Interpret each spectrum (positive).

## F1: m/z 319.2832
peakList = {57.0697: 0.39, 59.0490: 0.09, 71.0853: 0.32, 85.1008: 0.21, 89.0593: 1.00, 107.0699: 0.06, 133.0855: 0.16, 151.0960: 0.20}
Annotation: Level 2: Triethylene Glycol Monododecyl Ether | C18H38O4 | [M+H]+ | CCCCCCCCCCCCOCCOCCOCCO Chain, branch and double-bond positions are not determined. RT 9.8 min.
Peak formulas, by exact mass: 151.0960: C6H15O4+; 107.0699: C4H11O3+; 85.1008: C6H13+; 71.0853: C5H11+; 57.0697: C4H9+

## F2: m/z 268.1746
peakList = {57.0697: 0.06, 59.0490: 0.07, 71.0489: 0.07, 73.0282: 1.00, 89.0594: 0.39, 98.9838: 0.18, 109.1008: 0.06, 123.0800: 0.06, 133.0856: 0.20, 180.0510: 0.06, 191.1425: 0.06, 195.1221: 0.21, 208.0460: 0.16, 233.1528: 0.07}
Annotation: Likely formula C11H22O6 ([M+NH4]+, ion C11H26NO6+). RT 9.8 min.
Peak formulas, by exact mass: 195.1221: C8H19O5+ loss of C3H7NO; 133.0856: C6H13O3+; 123.0800: C8H11O+; 109.1008: C8H13+; 89.0594: C4H9O2+; 73.0282: C3H5O2+; 71.0489: C4H7O+; 59.0490: C3H7O+; 57.0697: C4H9+

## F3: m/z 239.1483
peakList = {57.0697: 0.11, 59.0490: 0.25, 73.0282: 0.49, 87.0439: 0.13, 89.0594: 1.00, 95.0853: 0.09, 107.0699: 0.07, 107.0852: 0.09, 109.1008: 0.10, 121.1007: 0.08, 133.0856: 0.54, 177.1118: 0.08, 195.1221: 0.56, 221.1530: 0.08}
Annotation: Ion formula C10H23O6+; adduct and structure open. Class: Organooxygen compounds. May be an in-source fragment. RT 9.8 min.
Peak formulas, by exact mass: 195.1221: C8H19O5+ loss of C2H4O; 177.1118: C8H17O4+ loss of C2H6O2; 133.0856: C6H13O3+; 121.1007: C9H13+; 109.1008: C8H13+; 107.0852: C8H11+; 107.0699: C4H11O3+; 95.0853: C7H11+; 89.0594: C4H9O2+; 87.0439: C4H7O2+; 73.0282: C3H5O2+; 59.0490: C3H7O+; 57.0697: C4H9+

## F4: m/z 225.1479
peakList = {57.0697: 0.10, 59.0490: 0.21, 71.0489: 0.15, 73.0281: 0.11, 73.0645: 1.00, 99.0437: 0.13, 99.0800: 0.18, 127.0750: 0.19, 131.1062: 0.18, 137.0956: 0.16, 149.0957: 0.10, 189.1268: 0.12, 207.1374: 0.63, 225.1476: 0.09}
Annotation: Ion formula C13H21O3+; adduct and structure open. RT 9.8 min.
Peak formulas, by exact mass: 225.1476: precursor; 207.1374: C13H19O2+ loss of H2O; 189.1268: C13H17O+ loss of 2 H2O; 149.0957: C10H13O+ loss of C3H8O2; 137.0956: C9H13O+ loss of C4H8O2; 131.1062: C7H15O2+ loss of C6H6O; 127.0750: C7H11O2+ loss of C6H10O; 99.0800: C6H11O+; 99.0437: C5H7O2+; 73.0645: C4H9O+; 73.0281: C3H5O2+; 71.0489: C4H7O+; 59.0490: C3H7O+; 57.0697: C4H9+

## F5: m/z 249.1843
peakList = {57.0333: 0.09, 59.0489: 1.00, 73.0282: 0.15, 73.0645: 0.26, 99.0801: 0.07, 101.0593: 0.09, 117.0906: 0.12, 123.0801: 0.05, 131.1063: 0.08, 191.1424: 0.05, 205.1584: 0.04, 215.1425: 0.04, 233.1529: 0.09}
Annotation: Ion formula C16H25O2+; adduct and structure open. RT 9.8 min.
Peak formulas, by exact mass: 233.1529: C15H21O2+ loss of CH4; 215.1425: C15H19O+ loss of CH6O; 205.1584: C14H21O+ loss of C2H4O; 191.1424: C13H19O+ loss of C3H6O; 131.1063: C7H15O2+; 123.0801: C8H11O+; 117.0906: C6H13O2+; 101.0593: C5H9O2+; 99.0801: C6H11O+; 73.0645: C4H9O+; 73.0282: C3H5O2+; 59.0489: C3H7O+; 57.0333: C3H5O+

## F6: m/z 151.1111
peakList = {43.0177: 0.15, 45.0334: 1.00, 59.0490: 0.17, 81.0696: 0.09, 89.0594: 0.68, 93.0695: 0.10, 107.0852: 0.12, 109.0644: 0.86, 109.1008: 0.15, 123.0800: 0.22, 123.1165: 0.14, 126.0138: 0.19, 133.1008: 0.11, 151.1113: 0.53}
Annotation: Ion formula C10H15O+; adduct and structure open. May be an in-source fragment. RT 9.8 min.
Peak formulas, by exact mass: 151.1113: precursor; 133.1008: C10H13+ loss of H2O; 123.1165: C9H15+ loss of CO; 123.0800: C8H11O+ loss of C2H4; 109.1008: C8H13+ loss of C2H2O; 109.0644: C7H9O+ loss of C3H6; 107.0852: C8H11+ loss of C2H4O; 93.0695: C7H9+ loss of C3H6O; 81.0696: C6H9+ loss of C4H6O; 59.0490: C3H7O+ loss of C7H8; 45.0334: C2H5O+; 43.0177: C2H3O+

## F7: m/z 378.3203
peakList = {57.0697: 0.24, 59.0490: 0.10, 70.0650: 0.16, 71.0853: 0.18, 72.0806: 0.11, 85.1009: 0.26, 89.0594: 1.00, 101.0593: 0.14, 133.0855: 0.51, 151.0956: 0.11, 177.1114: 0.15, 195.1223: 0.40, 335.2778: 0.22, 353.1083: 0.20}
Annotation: Ion formula C20H44NO5+; adduct and structure open. Class: Organooxygen compounds. RT 9.8 min.
Peak formulas, by exact mass: 335.2778: C18H39O5+ loss of C2H5N; 195.1223: C8H19O5+; 151.0956: C6H15O4+; 101.0593: C5H9O2+; 85.1009: C6H13+; 71.0853: C5H11+; 59.0490: C3H7O+; 57.0697: C4H9+

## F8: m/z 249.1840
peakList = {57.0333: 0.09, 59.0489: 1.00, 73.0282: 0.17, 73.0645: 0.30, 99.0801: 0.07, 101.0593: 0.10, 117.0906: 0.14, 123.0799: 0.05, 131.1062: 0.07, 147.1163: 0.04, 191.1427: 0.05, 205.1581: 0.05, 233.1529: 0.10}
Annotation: Ion formula C16H25O2+; adduct and structure open. RT 9.8 min.
Peak formulas, by exact mass: 233.1529: C15H21O2+ loss of CH4; 205.1581: C14H21O+ loss of C2H4O; 191.1427: C13H19O+ loss of C3H6O; 147.1163: C11H15+; 131.1062: C7H15O2+; 123.0799: C8H11O+; 117.0906: C6H13O2+; 101.0593: C5H9O2+; 99.0801: C6H11O+; 73.0645: C4H9O+; 73.0282: C3H5O2+; 59.0489: C3H7O+; 57.0333: C3H5O+

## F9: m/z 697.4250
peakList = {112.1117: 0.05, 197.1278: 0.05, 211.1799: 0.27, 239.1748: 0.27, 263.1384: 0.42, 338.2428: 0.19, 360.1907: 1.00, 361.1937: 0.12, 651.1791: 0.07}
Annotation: Unassigned. RT 9.8 min.

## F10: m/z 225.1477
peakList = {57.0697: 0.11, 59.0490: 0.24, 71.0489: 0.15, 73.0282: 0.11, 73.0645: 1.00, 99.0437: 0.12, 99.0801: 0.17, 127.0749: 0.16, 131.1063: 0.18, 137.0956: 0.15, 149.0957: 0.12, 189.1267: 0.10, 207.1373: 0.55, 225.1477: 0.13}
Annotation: Ion formula C13H21O3+; adduct and structure open. RT 9.8 min.
Peak formulas, by exact mass: 225.1477: precursor; 207.1373: C13H19O2+ loss of H2O; 189.1267: C13H17O+ loss of 2 H2O; 149.0957: C10H13O+ loss of C3H8O2; 137.0956: C9H13O+ loss of C4H8O2; 131.1063: C7H15O2+ loss of C6H6O; 127.0749: C7H11O2+ loss of C6H10O; 99.0801: C6H11O+; 99.0437: C5H7O2+; 73.0645: C4H9O+; 73.0282: C3H5O2+; 71.0489: C4H7O+; 59.0490: C3H7O+; 57.0697: C4H9+

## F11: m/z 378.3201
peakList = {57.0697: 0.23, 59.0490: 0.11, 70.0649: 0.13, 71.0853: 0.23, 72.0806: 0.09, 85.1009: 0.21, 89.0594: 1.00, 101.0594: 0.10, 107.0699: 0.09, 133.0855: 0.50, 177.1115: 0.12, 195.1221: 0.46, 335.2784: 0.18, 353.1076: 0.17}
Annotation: Ion formula C20H44NO5+; adduct and structure open. Class: Organooxygen compounds. RT 9.8 min.
Peak formulas, by exact mass: 335.2784: C18H39O5+ loss of C2H5N; 195.1221: C8H19O5+; 107.0699: C4H11O3+; 101.0594: C5H9O2+; 85.1009: C6H13+; 71.0853: C5H11+; 59.0490: C3H7O+; 57.0697: C4H9+

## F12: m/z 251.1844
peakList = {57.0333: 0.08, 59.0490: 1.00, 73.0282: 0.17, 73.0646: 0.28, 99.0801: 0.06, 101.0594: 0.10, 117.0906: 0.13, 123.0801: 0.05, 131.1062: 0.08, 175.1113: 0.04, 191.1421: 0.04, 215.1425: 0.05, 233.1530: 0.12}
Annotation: Likely formula C12H26O5 ([M+H]+, ion C12H27O5+). Class: Organooxygen compounds. RT 9.8 min.
Peak formulas, by exact mass: 131.1062: C7H15O2+; 123.0801: C8H11O+; 117.0906: C6H13O2+; 101.0594: C5H9O2+; 99.0801: C6H11O+; 73.0646: C4H9O+; 73.0282: C3H5O2+; 59.0490: C3H7O+; 57.0333: C3H5O+

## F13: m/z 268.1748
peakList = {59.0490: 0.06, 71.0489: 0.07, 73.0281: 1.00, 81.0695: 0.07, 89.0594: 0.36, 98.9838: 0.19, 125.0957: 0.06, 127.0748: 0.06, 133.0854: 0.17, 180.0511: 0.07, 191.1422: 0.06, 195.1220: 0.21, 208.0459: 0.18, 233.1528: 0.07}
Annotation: Likely formula C11H22O6 ([M+NH4]+, ion C11H26NO6+). RT 9.8 min.
Peak formulas, by exact mass: 195.1220: C8H19O5+ loss of C3H7NO; 133.0854: C6H13O3+; 127.0748: C7H11O2+; 125.0957: C8H13O+; 89.0594: C4H9O2+; 81.0695: C6H9+; 73.0281: C3H5O2+; 71.0489: C4H7O+; 59.0490: C3H7O+

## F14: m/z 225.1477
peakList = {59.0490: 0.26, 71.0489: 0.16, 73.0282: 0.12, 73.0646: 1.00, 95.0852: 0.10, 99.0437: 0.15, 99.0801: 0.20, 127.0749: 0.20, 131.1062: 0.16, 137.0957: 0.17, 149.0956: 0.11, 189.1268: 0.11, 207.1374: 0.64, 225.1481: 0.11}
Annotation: Ion formula C13H21O3+; adduct and structure open. RT 9.8 min.
Peak formulas, by exact mass: 225.1481: precursor; 207.1374: C13H19O2+ loss of H2O; 189.1268: C13H17O+ loss of 2 H2O; 149.0956: C10H13O+ loss of C3H8O2; 137.0957: C9H13O+ loss of C4H8O2; 131.1062: C7H15O2+ loss of C6H6O; 127.0749: C7H11O2+ loss of C6H10O; 99.0801: C6H11O+; 99.0437: C5H7O2+; 95.0852: C7H11+; 73.0646: C4H9O+; 73.0282: C3H5O2+; 71.0489: C4H7O+; 59.0490: C3H7O+

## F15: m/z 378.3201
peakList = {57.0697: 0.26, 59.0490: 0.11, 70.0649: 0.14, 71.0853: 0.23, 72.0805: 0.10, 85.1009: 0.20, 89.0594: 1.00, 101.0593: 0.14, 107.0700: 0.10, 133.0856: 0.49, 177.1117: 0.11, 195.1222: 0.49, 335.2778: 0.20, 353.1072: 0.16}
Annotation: Ion formula C20H44NO5+; adduct and structure open. Class: Organooxygen compounds. RT 9.9 min.
Peak formulas, by exact mass: 335.2778: C18H39O5+ loss of C2H5N; 195.1222: C8H19O5+; 107.0700: C4H11O3+; 101.0593: C5H9O2+; 85.1009: C6H13+; 71.0853: C5H11+; 59.0490: C3H7O+; 57.0697: C4H9+

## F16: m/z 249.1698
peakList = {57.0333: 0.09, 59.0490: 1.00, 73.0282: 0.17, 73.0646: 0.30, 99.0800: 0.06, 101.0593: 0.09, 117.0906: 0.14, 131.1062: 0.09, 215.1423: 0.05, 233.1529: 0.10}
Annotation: Ion formula C12H25O5+; adduct and structure open. RT 9.9 min.
Peak formulas, by exact mass: 131.1062: C7H15O2+; 117.0906: C6H13O2+; 101.0593: C5H9O2+; 99.0800: C6H11O+; 73.0646: C4H9O+; 73.0282: C3H5O2+; 59.0490: C3H7O+; 57.0333: C3H5O+

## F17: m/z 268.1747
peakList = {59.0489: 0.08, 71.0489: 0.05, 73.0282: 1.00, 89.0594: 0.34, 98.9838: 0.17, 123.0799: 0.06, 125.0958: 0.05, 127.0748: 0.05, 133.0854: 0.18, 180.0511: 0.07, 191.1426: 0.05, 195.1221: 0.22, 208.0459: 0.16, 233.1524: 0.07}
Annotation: Likely formula C11H22O6 ([M+NH4]+, ion C11H26NO6+). RT 9.9 min.
Peak formulas, by exact mass: 195.1221: C8H19O5+ loss of C3H7NO; 133.0854: C6H13O3+; 127.0748: C7H11O2+; 125.0958: C8H13O+; 123.0799: C8H11O+; 89.0594: C4H9O2+; 73.0282: C3H5O2+; 71.0489: C4H7O+; 59.0489: C3H7O+

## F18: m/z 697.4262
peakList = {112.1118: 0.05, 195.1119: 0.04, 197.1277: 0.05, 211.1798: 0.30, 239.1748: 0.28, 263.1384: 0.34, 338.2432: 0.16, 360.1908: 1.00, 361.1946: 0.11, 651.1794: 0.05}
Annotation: Unassigned. RT 9.9 min.

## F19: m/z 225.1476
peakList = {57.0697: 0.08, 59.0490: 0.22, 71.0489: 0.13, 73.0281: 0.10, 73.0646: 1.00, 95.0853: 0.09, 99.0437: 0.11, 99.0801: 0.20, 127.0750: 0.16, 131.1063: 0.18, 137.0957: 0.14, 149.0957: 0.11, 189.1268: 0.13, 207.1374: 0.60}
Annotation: Ion formula C13H21O3+; adduct and structure open. RT 9.9 min.
Peak formulas, by exact mass: 207.1374: C13H19O2+ loss of H2O; 189.1268: C13H17O+ loss of 2 H2O; 149.0957: C10H13O+ loss of C3H8O2; 137.0957: C9H13O+ loss of C4H8O2; 131.1063: C7H15O2+ loss of C6H6O; 127.0750: C7H11O2+ loss of C6H10O; 99.0801: C6H11O+; 99.0437: C5H7O2+; 95.0853: C7H11+; 73.0646: C4H9O+; 73.0281: C3H5O2+; 71.0489: C4H7O+; 59.0490: C3H7O+; 57.0697: C4H9+

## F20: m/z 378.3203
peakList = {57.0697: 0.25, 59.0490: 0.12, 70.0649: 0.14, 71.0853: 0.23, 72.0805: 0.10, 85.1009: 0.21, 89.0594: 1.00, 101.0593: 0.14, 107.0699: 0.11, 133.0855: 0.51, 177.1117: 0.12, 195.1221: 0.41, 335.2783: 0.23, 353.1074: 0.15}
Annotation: Ion formula C20H44NO5+; adduct and structure open. Class: Organooxygen compounds. RT 9.9 min.
Peak formulas, by exact mass: 335.2783: C18H39O5+ loss of C2H5N; 195.1221: C8H19O5+; 107.0699: C4H11O3+; 101.0593: C5H9O2+; 85.1009: C6H13+; 71.0853: C5H11+; 59.0490: C3H7O+; 57.0697: C4H9+

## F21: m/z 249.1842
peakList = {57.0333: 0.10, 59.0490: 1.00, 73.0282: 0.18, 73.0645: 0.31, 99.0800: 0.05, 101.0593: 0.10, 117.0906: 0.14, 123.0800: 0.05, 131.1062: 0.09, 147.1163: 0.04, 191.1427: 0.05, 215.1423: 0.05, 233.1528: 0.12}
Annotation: Ion formula C16H25O2+; adduct and structure open. RT 9.9 min.
Peak formulas, by exact mass: 233.1528: C15H21O2+ loss of CH4; 215.1423: C15H19O+ loss of CH6O; 191.1427: C13H19O+ loss of C3H6O; 147.1163: C11H15+; 131.1062: C7H15O2+; 123.0800: C8H11O+; 117.0906: C6H13O2+; 101.0593: C5H9O2+; 99.0800: C6H11O+; 73.0645: C4H9O+; 73.0282: C3H5O2+; 59.0490: C3H7O+; 57.0333: C3H5O+

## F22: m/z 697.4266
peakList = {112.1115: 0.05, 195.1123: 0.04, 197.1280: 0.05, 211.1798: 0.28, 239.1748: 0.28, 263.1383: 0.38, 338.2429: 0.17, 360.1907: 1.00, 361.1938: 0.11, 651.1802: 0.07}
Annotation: No confident match or formula. RT 9.9 min.

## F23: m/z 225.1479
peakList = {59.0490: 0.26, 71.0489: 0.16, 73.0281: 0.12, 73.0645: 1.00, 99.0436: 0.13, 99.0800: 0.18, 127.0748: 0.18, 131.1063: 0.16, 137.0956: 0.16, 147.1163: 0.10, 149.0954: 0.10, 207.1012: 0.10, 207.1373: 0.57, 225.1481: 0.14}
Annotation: Ion formula C13H21O3+; adduct and structure open. RT 9.9 min.
Peak formulas, by exact mass: 225.1481: precursor; 207.1373: C13H19O2+ loss of H2O; 149.0954: C10H13O+ loss of C3H8O2; 147.1163: C11H15+ loss of C2H6O3; 137.0956: C9H13O+ loss of C4H8O2; 131.1063: C7H15O2+ loss of C6H6O; 127.0748: C7H11O2+ loss of C6H10O; 99.0800: C6H11O+; 99.0436: C5H7O2+; 73.0645: C4H9O+; 73.0281: C3H5O2+; 71.0489: C4H7O+; 59.0490: C3H7O+

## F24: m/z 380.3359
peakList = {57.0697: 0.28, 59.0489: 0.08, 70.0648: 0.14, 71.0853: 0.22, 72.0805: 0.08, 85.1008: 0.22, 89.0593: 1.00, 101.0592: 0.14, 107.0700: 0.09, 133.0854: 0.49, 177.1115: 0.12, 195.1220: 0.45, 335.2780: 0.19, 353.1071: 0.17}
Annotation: Ion formula C20H46NO5+; adduct and structure open. Class: Organooxygen compounds. RT 9.9 min.
Peak formulas, by exact mass: 335.2780: C18H39O5+ loss of C2H7N; 195.1220: C8H19O5+; 107.0700: C4H11O3+; 101.0592: C5H9O2+; 85.1008: C6H13+; 71.0853: C5H11+; 59.0489: C3H7O+; 57.0697: C4H9+

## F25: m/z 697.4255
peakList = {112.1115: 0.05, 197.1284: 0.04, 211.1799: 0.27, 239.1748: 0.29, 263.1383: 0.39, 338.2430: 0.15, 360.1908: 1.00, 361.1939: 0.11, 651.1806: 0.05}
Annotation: No annotation. RT 9.9 min.

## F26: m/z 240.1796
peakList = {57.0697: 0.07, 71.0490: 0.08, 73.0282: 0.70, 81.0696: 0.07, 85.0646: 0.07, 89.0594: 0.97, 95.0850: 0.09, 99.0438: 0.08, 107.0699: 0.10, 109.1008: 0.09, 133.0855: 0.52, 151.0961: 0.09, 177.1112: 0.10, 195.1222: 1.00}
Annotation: Likely formula C10H22O5 ([M+NH4]+, ion C10H26NO5+). RT 9.9 min.
Peak formulas, by exact mass: 195.1222: C8H19O5+ loss of C2H7N; 177.1112: C8H17O4+ loss of C2H9NO; 151.0961: C6H15O4+ loss of C4H11NO; 109.1008: C8H13+; 107.0699: C4H11O3+; 99.0438: C5H7O2+; 95.0850: C7H11+; 89.0594: C4H9O2+; 85.0646: C5H9O+; 81.0696: C6H9+; 73.0282: C3H5O2+; 71.0490: C4H7O+; 57.0697: C4H9+

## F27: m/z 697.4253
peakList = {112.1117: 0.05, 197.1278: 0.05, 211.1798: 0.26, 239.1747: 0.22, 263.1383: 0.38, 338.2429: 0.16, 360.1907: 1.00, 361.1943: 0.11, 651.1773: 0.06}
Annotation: Unknown. RT 9.9 min.

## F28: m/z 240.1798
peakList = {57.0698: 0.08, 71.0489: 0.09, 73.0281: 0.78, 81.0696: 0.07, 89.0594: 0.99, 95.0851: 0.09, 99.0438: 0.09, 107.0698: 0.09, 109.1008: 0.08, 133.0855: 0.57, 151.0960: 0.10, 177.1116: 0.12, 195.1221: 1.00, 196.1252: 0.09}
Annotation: Likely formula C10H22O5 ([M+NH4]+, ion C10H26NO5+). RT 9.9 min.
Peak formulas, by exact mass: 195.1221: C8H19O5+ loss of C2H7N; 177.1116: C8H17O4+ loss of C2H9NO; 151.0960: C6H15O4+ loss of C4H11NO; 109.1008: C8H13+; 107.0698: C4H11O3+; 99.0438: C5H7O2+; 95.0851: C7H11+; 89.0594: C4H9O2+; 81.0696: C6H9+; 73.0281: C3H5O2+; 71.0489: C4H7O+; 57.0698: C4H9+

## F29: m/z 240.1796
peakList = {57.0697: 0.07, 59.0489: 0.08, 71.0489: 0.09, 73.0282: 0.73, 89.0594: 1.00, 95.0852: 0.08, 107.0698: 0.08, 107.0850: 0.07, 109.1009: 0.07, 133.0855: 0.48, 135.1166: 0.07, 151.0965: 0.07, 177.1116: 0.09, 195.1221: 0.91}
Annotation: Likely formula C10H22O5 ([M+NH4]+, ion C10H26NO5+). RT 9.9 min.
Peak formulas, by exact mass: 195.1221: C8H19O5+ loss of C2H7N; 177.1116: C8H17O4+ loss of C2H9NO; 151.0965: C6H15O4+ loss of C4H11NO; 109.1009: C8H13+; 107.0850: C8H11+; 107.0698: C4H11O3+; 95.0852: C7H11+; 89.0594: C4H9O2+; 73.0282: C3H5O2+; 71.0489: C4H7O+; 59.0489: C3H7O+; 57.0697: C4H9+

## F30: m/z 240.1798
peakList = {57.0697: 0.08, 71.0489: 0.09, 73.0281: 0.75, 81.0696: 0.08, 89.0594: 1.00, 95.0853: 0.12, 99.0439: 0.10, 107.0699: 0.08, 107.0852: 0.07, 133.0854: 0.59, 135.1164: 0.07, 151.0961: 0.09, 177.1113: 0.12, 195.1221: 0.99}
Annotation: Likely formula C10H22O5 ([M+NH4]+, ion C10H26NO5+). RT 10.0 min.
Peak formulas, by exact mass: 195.1221: C8H19O5+ loss of C2H7N; 177.1113: C8H17O4+ loss of C2H9NO; 151.0961: C6H15O4+ loss of C4H11NO; 107.0852: C8H11+; 107.0699: C4H11O3+; 99.0439: C5H7O2+; 95.0853: C7H11+; 89.0594: C4H9O2+; 81.0696: C6H9+; 73.0281: C3H5O2+; 71.0489: C4H7O+; 57.0697: C4H9+

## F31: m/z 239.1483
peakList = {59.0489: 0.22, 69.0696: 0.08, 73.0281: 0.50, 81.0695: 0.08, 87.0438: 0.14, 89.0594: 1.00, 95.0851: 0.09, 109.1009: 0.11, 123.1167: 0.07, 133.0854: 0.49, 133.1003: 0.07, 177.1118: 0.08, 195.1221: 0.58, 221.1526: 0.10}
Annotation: Ion formula C10H23O6+; adduct and structure open. Class: Organooxygen compounds. May be an in-source fragment. RT 10.0 min.
Peak formulas, by exact mass: 195.1221: C8H19O5+ loss of C2H4O; 177.1118: C8H17O4+ loss of C2H6O2; 133.0854: C6H13O3+; 123.1167: C9H15+; 109.1009: C8H13+; 95.0851: C7H11+; 89.0594: C4H9O2+; 87.0438: C4H7O2+; 81.0695: C6H9+; 73.0281: C3H5O2+; 69.0696: C5H9+; 59.0489: C3H7O+

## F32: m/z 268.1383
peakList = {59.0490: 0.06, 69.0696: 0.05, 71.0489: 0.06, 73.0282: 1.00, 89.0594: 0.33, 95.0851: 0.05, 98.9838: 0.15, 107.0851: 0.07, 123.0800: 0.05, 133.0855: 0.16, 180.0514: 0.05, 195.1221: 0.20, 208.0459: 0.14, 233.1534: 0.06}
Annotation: Likely formula C10H18O7 ([M+NH4]+, ion C10H22NO7+). RT 10.0 min.
Peak formulas, by exact mass: 195.1221: C8H19O5+ loss of C2H3NO2; 133.0855: C6H13O3+; 123.0800: C8H11O+; 107.0851: C8H11+; 95.0851: C7H11+; 89.0594: C4H9O2+; 73.0282: C3H5O2+; 71.0489: C4H7O+; 69.0696: C5H9+; 59.0490: C3H7O+

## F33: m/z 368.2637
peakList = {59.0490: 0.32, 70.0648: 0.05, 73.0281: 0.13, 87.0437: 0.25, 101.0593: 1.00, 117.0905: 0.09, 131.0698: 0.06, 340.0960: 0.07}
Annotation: Likely formula C17H34O7 ([M+NH4]+, ion C17H38NO7+). RT 10.0 min.
Peak formulas, by exact mass: 131.0698: C6H11O3+; 117.0905: C6H13O2+; 101.0593: C5H9O2+; 87.0437: C4H7O2+; 73.0281: C3H5O2+; 59.0490: C3H7O+

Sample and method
Source: Archangium primigenium
Mass spectrometer: Orbitrap Fusion
Sample metadata: method: Orbitrap Fusion
Data set: Dataset Creation from GNPS Molcular Networking
